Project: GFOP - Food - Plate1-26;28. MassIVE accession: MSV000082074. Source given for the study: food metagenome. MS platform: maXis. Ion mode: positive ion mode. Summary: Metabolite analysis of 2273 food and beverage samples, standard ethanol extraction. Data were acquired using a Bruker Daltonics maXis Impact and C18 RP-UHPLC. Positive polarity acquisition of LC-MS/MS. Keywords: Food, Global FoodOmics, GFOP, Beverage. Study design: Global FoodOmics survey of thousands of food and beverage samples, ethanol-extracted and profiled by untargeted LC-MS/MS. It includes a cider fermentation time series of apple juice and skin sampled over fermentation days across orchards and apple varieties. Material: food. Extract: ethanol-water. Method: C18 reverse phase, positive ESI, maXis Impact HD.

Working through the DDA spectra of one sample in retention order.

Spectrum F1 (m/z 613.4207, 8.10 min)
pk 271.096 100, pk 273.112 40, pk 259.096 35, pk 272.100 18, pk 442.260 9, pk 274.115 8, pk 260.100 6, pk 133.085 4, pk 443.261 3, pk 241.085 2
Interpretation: C36H57N2O6+; most likely C36H56N2O6 as [M+H]+. No structure assigned. Likely class: Benzene and substituted derivatives. (p = 0.94).
Fragment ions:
  259.096 C15H15O4+
  271.096 C16H15O4+
  273.112 C16H17O4+
  442.260 C26H36NO5+ loss of C10H21NO
Chance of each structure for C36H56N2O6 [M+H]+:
  20% COc1cc(CNC(=O)CCCCCCC(C)C)cc(-c2cc(CNC(=O)CCCCCCC(C)C)cc(OC)c2O)c1O (in silico)
  80% not listed

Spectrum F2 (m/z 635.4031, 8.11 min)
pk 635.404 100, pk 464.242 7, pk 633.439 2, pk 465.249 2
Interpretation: Ion formula C36H56N2NaO6+; adduct and structure open. (p = 0.92).
Fragment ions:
  464.242 C26H35NNaO5+ loss of C10H21NO
  465.249 C26H36NNaO5+•
  635.404 precursor

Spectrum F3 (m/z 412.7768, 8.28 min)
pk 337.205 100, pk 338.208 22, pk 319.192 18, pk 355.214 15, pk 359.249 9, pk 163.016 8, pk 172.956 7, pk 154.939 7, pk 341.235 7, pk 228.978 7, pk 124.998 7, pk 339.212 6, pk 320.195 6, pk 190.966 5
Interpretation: Unassigned.

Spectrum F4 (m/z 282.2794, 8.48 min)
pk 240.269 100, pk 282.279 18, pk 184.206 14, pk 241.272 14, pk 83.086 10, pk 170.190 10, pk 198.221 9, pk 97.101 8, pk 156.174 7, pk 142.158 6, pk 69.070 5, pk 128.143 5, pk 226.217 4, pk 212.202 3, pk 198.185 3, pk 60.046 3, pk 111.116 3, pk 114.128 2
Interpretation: Ion formula C18H36NO+; adduct and structure open. (p = 1.00).
Fragment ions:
  69.070 C5H9+
  83.086 C6H11+ loss of C12H25NO
  97.101 C7H13+ loss of C11H23NO
  128.143 C8H18N+ loss of C10H18O
  142.158 C9H20N+ loss of C9H16O
  156.174 C10H22N+ loss of C8H14O
  170.190 C11H24N+ loss of C7H12O
  184.206 C12H26N+ loss of C6H10O
  198.221 C13H28N+ loss of C5H8O
  240.269 C16H34N+ loss of C2H2O
  282.279 precursor
Chance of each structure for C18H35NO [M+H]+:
  16% CCCCCCC=CCCCCCCCCNC(C)=O (in silico)
  84% not listed

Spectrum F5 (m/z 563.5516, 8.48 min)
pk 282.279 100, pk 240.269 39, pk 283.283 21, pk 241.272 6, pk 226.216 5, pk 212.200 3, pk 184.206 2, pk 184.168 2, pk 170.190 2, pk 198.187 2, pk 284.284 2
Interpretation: Ion formula C36H71N2O2+; adduct and structure open. (p = 0.98).
Fragment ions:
  226.216 C14H28NO+
  240.269 C16H34N+
  282.279 C18H36NO+

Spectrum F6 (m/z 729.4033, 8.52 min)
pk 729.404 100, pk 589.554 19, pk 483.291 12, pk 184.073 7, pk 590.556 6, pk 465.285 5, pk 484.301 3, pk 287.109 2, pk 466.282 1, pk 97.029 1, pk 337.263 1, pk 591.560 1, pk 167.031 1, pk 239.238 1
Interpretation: Unassigned.

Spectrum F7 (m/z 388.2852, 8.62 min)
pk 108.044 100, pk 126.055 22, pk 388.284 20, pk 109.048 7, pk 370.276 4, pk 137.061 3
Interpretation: Best ion formula, uncertain: C24H38NO3+. (p = 0.83).
Fragment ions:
  108.044 C6H6NO+
  126.055 C6H8NO2+
  370.276 C24H36NO2+ loss of H2O
  388.284 precursor

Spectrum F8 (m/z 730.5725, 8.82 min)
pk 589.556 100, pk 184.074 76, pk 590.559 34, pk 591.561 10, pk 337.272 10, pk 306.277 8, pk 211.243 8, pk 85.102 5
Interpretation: Ion formula C41H81NO7P+; adduct and structure open. Likely class: Glycerophospholipids. (p = 0.99).
Fragment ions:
  85.102 C6H13+
  184.074 C5H15NO4P+
  211.243 C15H31+
  589.556 C39H73O3+ loss of C2H8NO4P

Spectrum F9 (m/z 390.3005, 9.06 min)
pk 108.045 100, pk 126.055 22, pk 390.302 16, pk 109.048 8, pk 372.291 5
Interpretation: C24H40NO3+; most likely C24H39NO3 as [M+H]+. No structure assigned. (p = 0.99).
Fragment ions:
  108.045 C6H6NO+
  126.055 C6H8NO2+
  372.291 C24H38NO2+ loss of H2O
  390.302 precursor

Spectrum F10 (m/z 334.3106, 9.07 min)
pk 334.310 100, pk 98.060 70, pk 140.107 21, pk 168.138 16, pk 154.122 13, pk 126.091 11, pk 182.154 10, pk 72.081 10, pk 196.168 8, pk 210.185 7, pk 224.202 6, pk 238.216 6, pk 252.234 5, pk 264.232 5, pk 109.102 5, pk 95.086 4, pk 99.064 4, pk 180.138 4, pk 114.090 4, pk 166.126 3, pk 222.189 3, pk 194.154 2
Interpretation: Ion formula C22H40NO+; adduct and structure open. Likely class: Pyrrolidines. (p = 1.00).
Fragment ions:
  72.081 C4H10N+
  95.086 C7H11+
  98.060 C5H8NO+
  109.102 C8H13+
  126.091 C7H12NO+
  140.107 C8H14NO+ loss of C14H26
  168.138 C10H18NO+ loss of C12H22
  180.138 C11H18NO+ loss of C11H22
  182.154 C11H20NO+ loss of C11H20
  210.185 C13H24NO+ loss of C9H16
  224.202 C14H26NO+ loss of C8H14
  238.216 C15H28NO+ loss of C7H12
  264.232 C17H30NO+ loss of C5H10
  334.310 precursor

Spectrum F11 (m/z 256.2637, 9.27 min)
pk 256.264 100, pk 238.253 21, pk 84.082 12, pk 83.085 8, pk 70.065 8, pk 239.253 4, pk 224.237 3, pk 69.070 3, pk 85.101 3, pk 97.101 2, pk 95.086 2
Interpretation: C16H34NO+; most likely C16H33NO as [M+H]+. No structure assigned. (p = 0.97).
Fragment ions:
  69.070 C5H9+ loss of C11H25NO
  70.065 C4H8N+ loss of C12H26O
  83.085 C6H11+ loss of C10H23NO
  85.101 C6H13+ loss of C10H21NO
  95.086 C7H11+ loss of C9H23NO
  97.101 C7H13+ loss of C9H21NO
  224.237 C15H30N+ loss of CH4O
  238.253 C16H32N+ loss of H2O
  256.264 precursor

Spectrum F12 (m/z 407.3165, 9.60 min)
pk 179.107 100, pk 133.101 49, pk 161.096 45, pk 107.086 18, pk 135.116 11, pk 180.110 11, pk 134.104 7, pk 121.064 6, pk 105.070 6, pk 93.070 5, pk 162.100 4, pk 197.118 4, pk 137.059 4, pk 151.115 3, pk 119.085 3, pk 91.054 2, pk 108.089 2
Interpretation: C25H43O4+; most likely C25H42O4 as [M+H]+. No structure assigned. (p = 0.92).
Fragment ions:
  93.070 C7H9+
  105.070 C8H9+
  107.086 C8H11+
  121.064 C8H9O+
  133.101 C10H13+
  135.116 C10H15+
  161.096 C11H13O+
  179.107 C11H15O2+
Chance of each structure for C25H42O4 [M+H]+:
  21% CCCCCCCCCCCCCC(=O)OC1CC(C)(C)C2=CC(=O)OC2(C)C1 (in silico)
  79% not listed

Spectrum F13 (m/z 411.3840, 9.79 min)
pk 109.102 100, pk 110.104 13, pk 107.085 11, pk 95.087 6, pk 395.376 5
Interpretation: Ion formula C26H51O3+; adduct and structure open. Likely class: Fatty Acyls. (p = 0.91).
Fragment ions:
  107.085 C8H11+
  109.102 C8H13+

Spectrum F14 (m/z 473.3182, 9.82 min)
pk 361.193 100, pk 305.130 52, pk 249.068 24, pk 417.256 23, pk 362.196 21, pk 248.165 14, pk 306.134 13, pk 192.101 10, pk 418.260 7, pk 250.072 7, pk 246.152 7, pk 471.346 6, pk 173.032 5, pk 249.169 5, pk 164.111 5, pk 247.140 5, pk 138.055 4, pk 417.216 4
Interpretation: Unknown.

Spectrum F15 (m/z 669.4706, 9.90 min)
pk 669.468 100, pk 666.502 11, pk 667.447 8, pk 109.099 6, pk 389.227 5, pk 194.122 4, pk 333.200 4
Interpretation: No annotation.

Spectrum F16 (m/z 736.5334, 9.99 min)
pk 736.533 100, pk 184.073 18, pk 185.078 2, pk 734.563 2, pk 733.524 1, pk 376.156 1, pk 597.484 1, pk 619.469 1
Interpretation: Not annotated.

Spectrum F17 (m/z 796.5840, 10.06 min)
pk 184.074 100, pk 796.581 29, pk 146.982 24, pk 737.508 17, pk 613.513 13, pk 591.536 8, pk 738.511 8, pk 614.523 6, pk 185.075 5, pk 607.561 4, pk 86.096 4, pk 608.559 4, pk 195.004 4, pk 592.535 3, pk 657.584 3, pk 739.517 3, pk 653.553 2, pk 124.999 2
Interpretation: Best ion formula, uncertain: C45H83NO8P+.
Fragment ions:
  184.074 C5H15NO4P+
  591.536 C38H71O4+
  796.581 precursor

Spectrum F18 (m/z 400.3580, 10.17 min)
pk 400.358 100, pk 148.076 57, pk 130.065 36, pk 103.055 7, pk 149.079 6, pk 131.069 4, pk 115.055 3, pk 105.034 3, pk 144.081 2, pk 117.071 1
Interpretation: Best formula C27H45NO as [M+H]+; not identified further.
Fragment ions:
  103.055 C8H7+
  105.034 C7H5O+
  115.055 C9H7+
  130.065 C9H8N+
  148.076 C9H10NO+
  400.358 precursor

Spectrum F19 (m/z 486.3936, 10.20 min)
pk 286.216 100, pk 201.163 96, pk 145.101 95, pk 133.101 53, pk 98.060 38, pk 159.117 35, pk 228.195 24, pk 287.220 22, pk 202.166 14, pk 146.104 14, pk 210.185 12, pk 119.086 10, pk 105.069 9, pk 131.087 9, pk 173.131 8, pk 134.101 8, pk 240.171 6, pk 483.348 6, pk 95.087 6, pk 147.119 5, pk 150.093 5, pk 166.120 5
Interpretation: Ion formula C31H52NO3+; adduct and structure open. (p = 0.97).
Fragment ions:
  95.087 C7H11+
  98.060 C5H8NO+
  105.069 C8H9+
  119.086 C9H11+
  133.101 C10H13+
  145.101 C11H13+
  159.117 C12H15+
  201.163 C15H21+
  210.185 C13H24NO+
  286.216 C19H28NO+

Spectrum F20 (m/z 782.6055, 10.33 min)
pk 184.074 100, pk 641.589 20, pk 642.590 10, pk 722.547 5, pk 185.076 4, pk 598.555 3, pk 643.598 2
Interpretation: Ion formula C45H85NO7P+; adduct and structure open. Likely class: Glycerophospholipids. (p = 0.96).
Fragment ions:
  184.074 C5H15NO4P+
  641.589 C43H77O3+ loss of C2H8NO4P
  722.547 C42H77NO6P+ loss of C3H8O

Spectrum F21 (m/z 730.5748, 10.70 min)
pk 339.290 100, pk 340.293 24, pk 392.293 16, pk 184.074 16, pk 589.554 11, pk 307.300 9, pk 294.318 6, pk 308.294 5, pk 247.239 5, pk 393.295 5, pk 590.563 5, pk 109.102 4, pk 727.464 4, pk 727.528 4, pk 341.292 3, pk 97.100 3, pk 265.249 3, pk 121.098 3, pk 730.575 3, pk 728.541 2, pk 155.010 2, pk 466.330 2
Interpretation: Ion formula C41H81NO7P+; adduct and structure open. Likely class: Glycerophospholipids. (p = 0.99).
Fragment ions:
  109.102 C8H13+
  184.074 C5H15NO4P+
  307.300 C21H39O+
  339.290 C21H39O3+
  392.293 C20H43NO4P+
  589.554 C39H73O3+ loss of C2H8NO4P
  590.563 C35H77NO3P+ loss of C6H4O4
  730.575 precursor

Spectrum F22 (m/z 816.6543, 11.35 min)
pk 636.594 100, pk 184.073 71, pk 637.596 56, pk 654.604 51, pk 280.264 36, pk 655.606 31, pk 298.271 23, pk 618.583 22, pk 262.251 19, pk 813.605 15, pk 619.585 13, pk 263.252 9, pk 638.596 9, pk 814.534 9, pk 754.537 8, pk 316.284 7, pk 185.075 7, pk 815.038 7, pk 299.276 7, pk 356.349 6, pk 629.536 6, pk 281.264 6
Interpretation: No annotation.

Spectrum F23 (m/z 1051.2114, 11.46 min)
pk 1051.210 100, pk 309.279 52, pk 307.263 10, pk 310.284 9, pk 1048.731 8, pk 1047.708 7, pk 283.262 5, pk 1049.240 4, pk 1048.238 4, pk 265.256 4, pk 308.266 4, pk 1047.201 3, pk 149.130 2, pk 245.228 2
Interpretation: No confident match or formula.

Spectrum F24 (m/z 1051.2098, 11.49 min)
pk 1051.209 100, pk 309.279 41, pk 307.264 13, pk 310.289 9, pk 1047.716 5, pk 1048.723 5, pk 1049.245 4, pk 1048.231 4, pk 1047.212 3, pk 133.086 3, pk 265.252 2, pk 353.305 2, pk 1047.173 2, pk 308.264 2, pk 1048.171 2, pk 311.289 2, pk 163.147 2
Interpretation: No annotation.

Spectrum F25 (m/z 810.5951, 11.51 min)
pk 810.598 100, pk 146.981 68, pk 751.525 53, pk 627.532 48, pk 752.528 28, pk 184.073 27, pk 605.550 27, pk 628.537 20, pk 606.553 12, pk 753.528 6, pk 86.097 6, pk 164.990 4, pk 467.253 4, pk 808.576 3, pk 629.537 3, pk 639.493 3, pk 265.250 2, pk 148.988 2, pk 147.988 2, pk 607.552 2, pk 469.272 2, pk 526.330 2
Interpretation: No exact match. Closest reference: PC 34:1 ([M+Na]+ 782.5670), shifted by +28.0313 (+C2H4). Formula C44H86NO8P, [M+Na]+. Suggests C2H4 more (chain two carbons longer, or two methyls). Treat the relationship as a lead only.
Fragment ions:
  146.981 C2H5NaO4P+
  627.532 C39H72NaO4+ loss of C5H14NO4P
  751.525 C41H77NaO8P+ loss of C3H9N
  810.598 precursor

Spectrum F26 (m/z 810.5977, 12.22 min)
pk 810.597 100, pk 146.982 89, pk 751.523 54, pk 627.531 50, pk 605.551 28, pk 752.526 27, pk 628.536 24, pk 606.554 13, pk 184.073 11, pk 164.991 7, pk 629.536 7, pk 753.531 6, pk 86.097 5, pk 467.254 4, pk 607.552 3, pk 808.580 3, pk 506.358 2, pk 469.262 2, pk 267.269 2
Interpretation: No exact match. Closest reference: PC 34:1 ([M+Na]+ 782.5670), shifted by +28.0313 (+C2H4). Formula C44H86NO8P, [M+Na]+. Likely change: C2H4 more (chain two carbons longer, or two methyls). The formula is firmer than the structure.
Fragment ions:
  146.982 C2H5NaO4P+
  506.358 C24H54NNaO6P+
  605.551 C39H73O4+
  627.531 C39H72NaO4+ loss of C5H14NO4P
  751.523 C41H77NaO8P+ loss of C3H9N
  810.597 precursor
